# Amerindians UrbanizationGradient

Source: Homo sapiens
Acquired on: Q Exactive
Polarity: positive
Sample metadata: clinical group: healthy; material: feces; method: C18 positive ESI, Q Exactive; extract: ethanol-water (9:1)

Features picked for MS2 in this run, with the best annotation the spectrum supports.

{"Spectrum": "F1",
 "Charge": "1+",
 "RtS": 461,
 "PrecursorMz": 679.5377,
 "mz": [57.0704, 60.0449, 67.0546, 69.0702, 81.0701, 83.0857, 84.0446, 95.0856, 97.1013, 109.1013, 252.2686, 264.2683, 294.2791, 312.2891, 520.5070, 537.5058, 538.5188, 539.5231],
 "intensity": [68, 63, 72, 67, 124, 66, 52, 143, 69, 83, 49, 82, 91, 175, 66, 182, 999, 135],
 "assignment": ["C4H9+", "C2H6NO+", "C5H7+", "C5H9+", "C6H9+", "C6H11+", "C4H6NO+", "C7H11+", "C7H13+", "C8H13+", "C17H34N+", "C18H34N+", "C19H36NO+", "C19H38NO2+", "C34H66NO2+", "", "C34H68NO3+", ""]}
Interpretation: Ion C36H76N2O7P+, likely [M+H]+ of C36H75N2O7P; structure open. Likely class: Organic phosphoric acids and derivatives.

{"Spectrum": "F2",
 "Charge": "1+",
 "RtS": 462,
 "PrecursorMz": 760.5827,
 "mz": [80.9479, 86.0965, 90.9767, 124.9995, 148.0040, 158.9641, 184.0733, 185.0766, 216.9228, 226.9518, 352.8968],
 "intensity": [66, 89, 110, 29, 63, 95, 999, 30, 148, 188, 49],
 "assignment": ["", "C5H12N+", "", "", "", "", "C5H15NO4P+", "", "", "", ""]}
Interpretation: phosphatidylcholine; PC 34:1; C42H82NO8P; [M+H]+.

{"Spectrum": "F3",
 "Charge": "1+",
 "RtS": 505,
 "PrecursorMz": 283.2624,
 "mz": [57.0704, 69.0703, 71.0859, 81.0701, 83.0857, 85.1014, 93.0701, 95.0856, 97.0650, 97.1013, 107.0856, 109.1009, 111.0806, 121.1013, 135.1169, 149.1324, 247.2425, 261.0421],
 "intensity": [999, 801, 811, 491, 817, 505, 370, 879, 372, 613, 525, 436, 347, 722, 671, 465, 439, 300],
 "assignment": ["C4H9+", "C5H9+", "C5H11+", "C6H9+", "C6H11+", "C6H13+", "C7H9+", "C7H11+", "C6H9O+", "C7H13+", "C8H11+", "C8H13+", "C7H11O+", "", "", "C11H17+", "C18H31+ loss of 2 H2O", ""]}
Interpretation: Composition C18H35O2+; not identified further.

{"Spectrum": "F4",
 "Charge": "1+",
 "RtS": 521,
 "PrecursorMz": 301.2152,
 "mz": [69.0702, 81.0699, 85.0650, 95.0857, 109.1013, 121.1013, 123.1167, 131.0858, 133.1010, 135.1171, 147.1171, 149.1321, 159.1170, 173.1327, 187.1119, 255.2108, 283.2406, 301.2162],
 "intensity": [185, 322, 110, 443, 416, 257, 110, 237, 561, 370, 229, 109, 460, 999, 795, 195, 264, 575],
 "assignment": ["C5H9+", "C6H9+", "C5H9O+", "C7H11+", "C8H13+", "", "C9H15+", "C10H11+", "", "", "C11H15+", "C11H17+", "C12H15+", "C13H17+", "C13H15O+", "C19H27+ loss of CH2O2", "", "precursor"]}
Interpretation: Composition C20H29O2+; not identified further.

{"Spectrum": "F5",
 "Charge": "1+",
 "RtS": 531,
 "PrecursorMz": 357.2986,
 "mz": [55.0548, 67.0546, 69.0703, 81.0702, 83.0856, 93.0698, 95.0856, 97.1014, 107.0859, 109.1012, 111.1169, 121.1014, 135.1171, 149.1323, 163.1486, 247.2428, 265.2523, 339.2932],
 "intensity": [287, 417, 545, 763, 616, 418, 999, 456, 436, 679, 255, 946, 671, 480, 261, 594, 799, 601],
 "assignment": ["C4H7+", "C5H7+", "C5H9+", "C6H9+", "C6H11+", "C7H9+", "C7H11+", "C7H13+", "C8H11+", "C8H13+", "C8H15+", "", "", "C11H17+", "C12H19+", "C18H31+", "C18H33O+ loss of C3H8O3", ""]}
Interpretation: Lipid MG 18:1 (C21H40O4, [M+H]+); chains and positions are not fixed.

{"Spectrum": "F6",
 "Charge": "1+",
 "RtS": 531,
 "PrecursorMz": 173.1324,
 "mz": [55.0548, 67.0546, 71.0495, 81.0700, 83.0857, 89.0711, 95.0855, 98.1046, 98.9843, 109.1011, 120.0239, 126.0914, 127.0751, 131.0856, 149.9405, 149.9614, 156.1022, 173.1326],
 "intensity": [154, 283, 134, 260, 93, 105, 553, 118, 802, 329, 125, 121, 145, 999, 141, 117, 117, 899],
 "assignment": ["C4H7+", "C5H7+", "", "C6H9+ loss of C7H8", "C6H11+ loss of C7H6", "", "C7H11+ loss of C6H6", "", "", "C8H13+ loss of C5H4", "", "", "", "C10H11+ loss of C3H6", "", "", "", "precursor"]}
Interpretation: Composition C13H17+; not identified further.

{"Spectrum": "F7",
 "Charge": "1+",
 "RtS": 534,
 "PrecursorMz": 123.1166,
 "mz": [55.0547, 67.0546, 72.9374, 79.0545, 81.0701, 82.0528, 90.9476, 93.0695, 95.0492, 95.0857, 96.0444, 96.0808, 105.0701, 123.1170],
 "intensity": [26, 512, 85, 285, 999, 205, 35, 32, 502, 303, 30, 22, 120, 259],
 "assignment": ["", "C5H7+ loss of C4H8", "", "C6H7+ loss of C3H8", "C6H9+ loss of C3H6", "", "", "", "", "C7H11+ loss of C2H4", "", "", "", "precursor"]}
Interpretation: Composition C9H15+; not identified further.

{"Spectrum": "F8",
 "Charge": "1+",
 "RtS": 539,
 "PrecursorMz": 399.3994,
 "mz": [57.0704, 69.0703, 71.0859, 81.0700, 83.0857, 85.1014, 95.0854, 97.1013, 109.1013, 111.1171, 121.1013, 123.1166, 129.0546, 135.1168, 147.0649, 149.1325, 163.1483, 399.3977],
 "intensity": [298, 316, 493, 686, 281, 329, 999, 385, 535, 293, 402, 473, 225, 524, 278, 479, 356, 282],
 "assignment": ["C4H9+", "C5H9+", "C5H11+", "C6H9+", "C6H11+", "C6H13+", "C7H11+", "C7H13+", "C8H13+", "C8H15+", "", "C9H15+", "", "", "", "C11H17+", "C12H19+", "precursor"]}
Interpretation: Composition C29H51+; not identified further.
